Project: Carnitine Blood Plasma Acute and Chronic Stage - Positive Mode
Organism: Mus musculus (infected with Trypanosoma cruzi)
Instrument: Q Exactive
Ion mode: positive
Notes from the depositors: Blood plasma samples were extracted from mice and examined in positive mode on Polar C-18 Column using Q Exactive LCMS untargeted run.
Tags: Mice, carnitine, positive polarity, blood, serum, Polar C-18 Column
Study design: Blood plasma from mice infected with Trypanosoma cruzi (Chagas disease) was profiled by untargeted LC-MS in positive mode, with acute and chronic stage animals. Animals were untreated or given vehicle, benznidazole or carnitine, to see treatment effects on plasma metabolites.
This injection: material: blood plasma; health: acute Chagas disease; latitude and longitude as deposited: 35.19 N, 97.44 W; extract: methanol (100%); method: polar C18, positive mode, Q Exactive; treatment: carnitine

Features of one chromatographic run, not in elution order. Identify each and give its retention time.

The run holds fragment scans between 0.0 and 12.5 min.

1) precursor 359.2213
67.0549 -> 46 "C5H7+"
79.0547 -> 56 "C6H7+"
81.0704 -> 54 "C6H9+"
91.0546 -> 100 "C7H7+"
93.0703 -> 69 "C7H9+"
97.0653 -> 33 "C6H9O+"
105.0704 -> 58 "C8H9+"
111.0806 -> 60 "C7H11O+"
117.0700 -> 30 "C9H9+"
119.0859 -> 39 "C9H11+"
129.0699 -> 38 "C10H9+"
131.0854 -> 41 "C10H11+"
143.0858 -> 29 "C11H11+"
145.1013 -> 32 "C11H13+"
147.0805 -> 36 "C10H11O+"
189.1272 -> 29 "C13H17O+ (loss of C9H14O3)"
341.2106 -> 38 "C22H29O3+ (loss of H2O)"
359.2210 -> 67 "C22H31O4+ (precursor)"
Which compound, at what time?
Ion C22H31O4+, likely [M+H]+ of C22H30O4; structure open. Observed at 5.0 min.
Ranked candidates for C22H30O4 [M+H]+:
  Canrenoic acid, CC12CCC(=O)C=C1C=CC1C2CCC2(C)C1CCC2(O)CCC(=O)O 0.13
  something else 0.87

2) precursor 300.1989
55.0550 -> 16 "C4H7+"
67.0549 -> 33 "C5H7+"
69.0705 -> 28 "C5H9+"
79.0548 -> 65 "C6H7+"
81.0704 -> 42 "C6H9+"
91.0546 -> 17 "C7H7+"
93.0703 -> 91 "C7H9+"
95.0859 -> 28 "C7H11+"
107.0858 -> 54 "C8H11+ (loss of C8H19NO2S)"
109.1014 -> 14 "C8H13+ (loss of C8H17NO2S)"
121.1013 -> 36 "C9H13+ (loss of C7H17NO2S)"
139.0754 -> 14 "C8H11O2+ (loss of C8H19NS)"
161.1323 -> 14 "C12H17+ (loss of C4H13NO2S)"
163.1480 -> 100 "C12H19+ (loss of C4H11NO2S)"
187.1481 -> 15 "C14H19+ (loss of C2H11NO2S)"
205.1585 -> 15 "C14H21O+ (loss of C2H9NOS)"
223.1693 -> 15 "C14H23O2+ (loss of C2H7NS)"
283.1722 -> 66 "C16H27O2S+ (loss of NH3)"
Identity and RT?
Composition C16H30NO2S+; not identified further. Observed at 5.1 min.

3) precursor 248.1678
55.0551 -> 5 "C4H7+ (loss of C8H19NO2S)"
61.0114 -> 22 "C2H5S+ (loss of C10H21NO2)"
69.0705 -> 40 "C5H9+ (loss of C7H17NO2S)"
73.0291 -> 3
79.0549 -> 3
81.0706 -> 7 "C6H9+ (loss of C6H17NO2S)"
83.0858 -> 8 "C6H11+ (loss of C6H15NO2S)"
93.0703 -> 12 "C7H9+ (loss of C5H17NO2S)"
95.0858 -> 8 "C7H11+ (loss of C5H15NO2S)"
97.0654 -> 11 "C6H9O+ (loss of C6H17NOS)"
107.0856 -> 16 "C8H11+ (loss of C4H15NO2S)"
124.0871 -> 11
125.0906 -> 8
135.1170 -> 34 "C10H15+ (loss of C2H11NO2S)"
153.1274 -> 37 "C10H17O+ (loss of C2H9NOS)"
171.1376 -> 12 "C10H19O2+ (loss of C2H7NS)"
231.1410 -> 100 "C12H23O2S+ (loss of NH3)"
248.1666 -> 8 "C12H26NO2S+ (precursor)"
Which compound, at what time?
Composition C12H26NO2S+; not identified further. Observed at 4.5 min.

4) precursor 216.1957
55.0550 -> 64 "C4H7+ (loss of C8H19NO2)"
57.0706 -> 24 "C4H9+ (loss of C8H17NO2)"
67.0548 -> 14 "C5H7+ (loss of C7H19NO2)"
69.0705 -> 47 "C5H9+ (loss of C7H17NO2)"
81.0704 -> 40 "C6H9+ (loss of C6H17NO2)"
83.0860 -> 74 "C6H11+ (loss of C6H15NO2)"
93.0703 -> 23 "C7H9+ (loss of C5H17NO2)"
95.0859 -> 31 "C7H11+ (loss of C5H15NO2)"
97.0652 -> 21 "C6H9O+ (loss of C6H17NO)"
97.1016 -> 40 "C7H13+ (loss of C5H13NO2)"
107.0859 -> 35 "C8H11+ (loss of C4H15NO2)"
111.0805 -> 17 "C7H11O+ (loss of C5H15NO)"
121.1014 -> 29 "C9H13+ (loss of C3H13NO2)"
125.0959 -> 18
163.1481 -> 100 "C12H19+ (loss of 2 H2O + NH3)"
181.1587 -> 55 "C12H21O+ (loss of H2O + NH3)"
198.1851 -> 38 "C12H24NO+ (loss of H2O)"
216.1951 -> 15 "C12H26NO2+ (precursor)"
Identity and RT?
Composition C12H26NO2+; not identified further. Class: Fatty Acyls. Observed at 4.6 min.

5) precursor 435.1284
93.0704 -> 6 "C7H9+"
119.0495 -> 5 "C8H7O+"
121.0650 -> 99 "C8H9O+"
137.0598 -> 20 "C8H9O2+"
149.0597 -> 100 "C9H9O2+"
165.0544 -> 22 "C9H9O3+"
213.0913 -> 7 "C14H13O2+"
241.0861 -> 2
259.0961 -> 93 "C15H15O4+ (loss of C6H8O6)"
What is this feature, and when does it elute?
Ion C21H23O10+, likely [M+H]+ of C21H22O10; structure open. Observed at 4.2 min.
Ranked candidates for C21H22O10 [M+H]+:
  CC(C(=O)c1ccc(OC2OC(C(=O)O)C(O)C(O)C2O)cc1O)c1ccc(O)cc1 0.23
  something else 0.77

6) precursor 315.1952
59.0498 -> 8 "C3H7O+"
93.0704 -> 5 "C7H9+"
95.0858 -> 5 "C7H11+"
131.0856 -> 6 "C10H11+ (loss of C10H16O3)"
143.0856 -> 5 "C11H11+ (loss of C9H16O3)"
145.1012 -> 30 "C11H13+ (loss of C9H14O3)"
155.0855 -> 6 "C12H11+ (loss of C8H16O3)"
157.1010 -> 6 "C12H13+ (loss of C8H14O3)"
169.1010 -> 6 "C13H13+ (loss of C7H14O3)"
181.1015 -> 6 "C14H13+ (loss of C6H14O3)"
195.1168 -> 20 "C15H15+ (loss of C5H12O3)"
209.1324 -> 5 "C16H17+ (loss of C4H10O3)"
211.1484 -> 6 "C16H19+ (loss of C4H8O3)"
251.1786 -> 18
269.1902 -> 17 "C19H25O+ (loss of CH2O2)"
282.1605 -> 5
297.1844 -> 44 "C20H25O2+ (loss of H2O)"
315.1953 -> 100 "C20H27O3+ (precursor)"
Which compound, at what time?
Composition C20H27O3+; not identified further. Class: Prenol lipids. Observed at 5.0 min.

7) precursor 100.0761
53.0393 -> 2
55.0187 -> 5 "C3H3O+ (loss of C2H7N)"
55.0550 -> 59 "C4H7+ (loss of CH3NO)"
56.0503 -> 6 "C3H6N+ (loss of C2H4O)"
57.0706 -> 34 "C4H9+ (loss of HNCO)"
58.0295 -> 1
58.0657 -> 1
72.0451 -> 5 "C3H6NO+ (loss of C2H4)"
72.0814 -> 7 "C4H10N+ (loss of CO)"
82.0294 -> 3
82.0656 -> 6 "C5H8N+ (loss of H2O)"
83.0133 -> 14
83.0244 -> 3
83.0497 -> 37 "C5H7O+ (loss of NH3)"
83.0861 -> 4
100.0761 -> 100 "C5H10NO+ (precursor)"
Identity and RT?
Composition C5H10NO+; not identified further. Observed at 4.1 min.

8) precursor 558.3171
60.0815 -> 7 "C3H10N+"
67.0549 -> 4
71.0735 -> 4
79.0548 -> 2
81.0705 -> 3
86.0969 -> 26 "C5H12N+"
93.0704 -> 2
95.0860 -> 3
104.1073 -> 100 "C5H14NO+"
125.0000 -> 3
146.9818 -> 12 "C2H5NaO4P+"
184.0733 -> 9
375.2497 -> 6
499.2430 -> 41 "C23H41NaO8P+ (loss of C3H9N)"
540.3104 -> 3
558.3160 -> 17 "C26H50NNaO8P+ (precursor)"
Annotation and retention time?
Ion C26H50NNaO8P+, likely [M+Na]+ of C26H50NO8P; structure open. Class: Glycerophospholipids. Observed at 5.4 min.

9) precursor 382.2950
55.0550 -> 3
60.0815 -> 15 "C3H10N+"
67.0547 -> 3 "C5H7+"
69.0705 -> 44 "C5H9+"
81.0704 -> 7 "C6H9+"
83.0861 -> 3 "C6H11+"
85.0289 -> 81 "C4H5O2+"
95.0860 -> 3 "C7H11+"
97.1018 -> 4 "C7H13+"
109.1014 -> 14 "C8H13+"
123.1169 -> 8 "C9H15+"
144.1019 -> 4 "C7H14NO2+"
255.1590 -> 3
382.2949 -> 100 "C22H40NO4+ (precursor)"
What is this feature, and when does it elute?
Fragments are those of a acylcarnitine. Mass fits CAR 15:2, C22H39NO4, as [M+H]+. Observed at 5.6 min.

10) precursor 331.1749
55.0548 -> 6 "C4H7+"
67.0065 -> 6
67.0550 -> 10 "C5H7+"
81.0707 -> 6 "C6H9+"
83.0497 -> 41 "C5H7O+"
91.0547 -> 7 "C7H7+"
107.0860 -> 58 "C8H11+"
109.1014 -> 8 "C8H13+"
123.0807 -> 24 "C8H11O+"
149.0961 -> 21 "C10H13O+ (loss of C6H14O6)"
151.1120 -> 6 "C10H15O+ (loss of C6H12O6)"
167.1068 -> 10 "C10H15O2+ (loss of C6H12O5)"
195.1015 -> 6 "C11H15O3+ (loss of C5H12O4)"
196.9034 -> 6
213.1122 -> 10 "C11H17O4+ (loss of C5H10O3)"
313.1641 -> 100 "C16H25O6+ (loss of H2O)"
What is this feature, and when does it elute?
Composition C16H27O7+; not identified further. Observed at 4.1 min.

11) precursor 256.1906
55.0550 -> 39 "C4H7+"
67.0548 -> 75 "C5H7+ (loss of C9H19NO3)"
69.0704 -> 41 "C5H9+ (loss of C9H17NO3)"
79.0548 -> 37 "C6H7+ (loss of C8H19NO3)"
81.0704 -> 100 "C6H9+ (loss of C8H17NO3)"
83.0861 -> 35 "C6H11+ (loss of C8H15NO3)"
84.9602 -> 30
93.0701 -> 48 "C7H9+ (loss of C7H17NO3)"
95.0860 -> 91 "C7H11+ (loss of C7H15NO3)"
107.0858 -> 29 "C8H11+ (loss of C6H15NO3)"
109.1018 -> 36 "C8H13+ (loss of C6H13NO3)"
119.0859 -> 39 "C9H11+ (loss of C5H15NO3)"
133.1012 -> 32 "C10H13+ (loss of C4H13NO3)"
175.1479 -> 58 "C13H19+ (loss of CH7NO3)"
185.1325 -> 32 "C14H17+ (loss of H9NO3)"
221.1533 -> 59 "C14H21O2+ (loss of H2O + NH3)"
239.1656 -> 61 "C14H23O3+ (loss of NH3)"
256.1907 -> 58 "C14H26NO3+ (precursor)"
Annotation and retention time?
Composition C14H26NO3+; not identified further. Observed at 4.6 min.

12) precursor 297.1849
69.9052 -> 13
81.0704 -> 4 "C6H9+"
91.0545 -> 7 "C7H7+"
93.0703 -> 9 "C7H9+"
105.0704 -> 6 "C8H9+ (loss of C12H16O2)"
131.0856 -> 4 "C10H11+ (loss of C10H14O2)"
133.0649 -> 6 "C9H9O+ (loss of C11H16O)"
145.1013 -> 45 "C11H13+ (loss of C9H12O2)"
169.1008 -> 3 "C13H13+ (loss of C7H12O2)"
181.1013 -> 8 "C14H13+ (loss of C6H12O2)"
195.1171 -> 20 "C15H15+ (loss of C5H10O2)"
209.1329 -> 8 "C16H17+ (loss of C4H8O2)"
221.1322 -> 3 "C17H17+ (loss of C3H8O2)"
236.1559 -> 16 "C18H20+•"
237.1637 -> 6 "C18H21+ (loss of C2H4O2)"
251.1795 -> 16 "C19H23+ (loss of CH2O2)"
282.1613 -> 11 "C19H22O2+•"
297.1849 -> 100 "C20H25O2+ (precursor)"
Which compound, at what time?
Composition C20H25O2+; not identified further. Class: Prenol lipids. Observed at 5.0 min.

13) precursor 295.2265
55.0186 -> 17 "C3H3O+"
55.0549 -> 31 "C4H7+"
67.0549 -> 45 "C5H7+"
69.0704 -> 18 "C5H9+"
71.0861 -> 28 "C5H11+"
79.0548 -> 24 "C6H7+"
81.0704 -> 42 "C6H9+"
83.0497 -> 16 "C5H7O+"
91.0548 -> 19 "C7H7+"
93.0704 -> 29 "C7H9+"
95.0860 -> 29 "C7H11+"
99.0807 -> 18 "C6H11O+ (loss of C12H20O2)"
105.0702 -> 19 "C8H9+ (loss of C10H22O3)"
107.0861 -> 23 "C8H11+ (loss of C10H20O3)"
111.0806 -> 17 "C7H11O+ (loss of C11H20O2)"
151.1116 -> 23 "C10H15O+ (loss of C8H16O2)"
277.2157 -> 100 "C18H29O2+ (loss of H2O)"
295.2253 -> 48 "C18H31O3+ (precursor)"
What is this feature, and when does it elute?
Composition C18H31O3+; not identified further. Observed at 4.9 min.

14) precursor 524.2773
67.0549 -> 37 "C5H7+"
79.0548 -> 42 "C6H7+"
81.0704 -> 19 "C6H9+"
91.0547 -> 59 "C7H7+"
93.0703 -> 38 "C7H9+"
95.0861 -> 21 "C7H11+"
104.1074 -> 15 "C5H14NO+"
105.0702 -> 36 "C8H9+"
107.0859 -> 15 "C8H11+"
117.0701 -> 27 "C9H9+"
119.0859 -> 25 "C9H11+"
129.0548 -> 27 "C6H9O3+"
129.0697 -> 24 "C10H9+"
131.0855 -> 22 "C10H11+"
143.0856 -> 13 "C11H11+"
157.1010 -> 13 "C12H13+"
309.2206 -> 14 "C15H34O4P+"
383.2575 -> 100
What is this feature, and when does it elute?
Ion C27H43NO7P+; neutral C27H42NO7P, RDBE 8; structure open. Observed at 5.6 min.

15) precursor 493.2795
70.0918 -> 33
99.0803 -> 4 "C6H11O+"
105.9388 -> 5
107.0493 -> 23 "C7H7O+"
135.0804 -> 100 "C9H11O+"
181.1059 -> 5
209.1171 -> 100 "C12H17O3+"
288.3331 -> 4
390.1693 -> 5
Which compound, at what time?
Ion C27H41O8+, likely [M+H]+ of C27H40O8; structure open. Observed at 5.0 min.

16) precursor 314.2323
60.0815 -> 10 "C3H10N+"
69.0706 -> 7 "C5H9+"
81.0705 -> 3
85.0289 -> 100 "C4H5O2+"
109.1016 -> 6 "C8H13+"
111.1171 -> 2
135.1169 -> 2
144.1020 -> 3
153.1273 -> 9 "C10H17O+ (loss of C7H15NO3)"
255.1592 -> 9 "C14H23O4+ (loss of C3H9N)"
314.2322 -> 64 "C17H32NO4+ (precursor)"
Annotation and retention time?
Level 3: CAR 10:1 | C17H31NO4 | [M+H]+. Observed at 4.5 min.

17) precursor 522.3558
60.0815 -> 11 "C3H10N+"
86.0967 -> 29 "C5H12N+"
104.1073 -> 100 "C5H14NO+"
125.0000 -> 13 "C2H6O4P+"
130.1351 -> 2
184.0736 -> 22 "C5H15NO4P+"
216.2119 -> 2
347.3272 -> 3
359.8342 -> 3
462.0042 -> 2
504.3450 -> 29 "C26H51NO6P+ (loss of H2O)"
Identity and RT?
Composition C26H53NO7P+; not identified further. Observed at 5.5 min.

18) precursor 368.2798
55.0550 -> 2
57.0342 -> 2
60.0815 -> 13 "C3H10N+"
67.0549 -> 4 "C5H7+"
69.0705 -> 3
81.0704 -> 6 "C6H9+"
85.0289 -> 100 "C4H5O2+"
91.0547 -> 3
95.0859 -> 4
109.1012 -> 2
133.1010 -> 2
144.1021 -> 3
189.1638 -> 3
368.2791 -> 65 "C21H38NO4+ (precursor)"
Annotation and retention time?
CAR 14:2, C21H37NO4, [M+H]+; acylcarnitine by its class-specific fragments. Observed at 5.5 min.

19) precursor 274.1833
55.0551 -> 25 "C4H7+"
61.0114 -> 20 "C2H5S+"
67.0549 -> 24 "C5H7+"
69.0705 -> 69 "C5H9+"
70.9110 -> 20
79.0549 -> 9 "C6H7+ (loss of C8H21NO2S)"
81.0705 -> 58 "C6H9+ (loss of C8H19NO2S)"
83.0861 -> 9 "C6H11+ (loss of C8H17NO2S)"
85.0113 -> 9 "C4H5S+ (loss of C10H23NO2)"
95.0858 -> 48 "C7H11+ (loss of C7H17NO2S)"
137.1326 -> 11 "C10H17+ (loss of C4H11NO2S)"
145.0319 -> 29 "C6H9O2S+ (loss of C8H19N)"
161.1325 -> 12 "C12H17+ (loss of C2H11NO2S)"
169.1045 -> 65 "C10H17S+ (loss of C4H11NO2)"
183.1210 -> 8 "C11H19S+ (loss of C3H9NO2)"
211.1157 -> 23 "C12H19OS+ (loss of C2H9NO)"
229.1256 -> 93 "C12H21O2S+ (loss of C2H7N)"
257.1566 -> 100 "C14H25O2S+ (loss of NH3)"
What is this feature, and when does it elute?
Composition C14H28NO2S+; not identified further. Observed at 4.8 min.
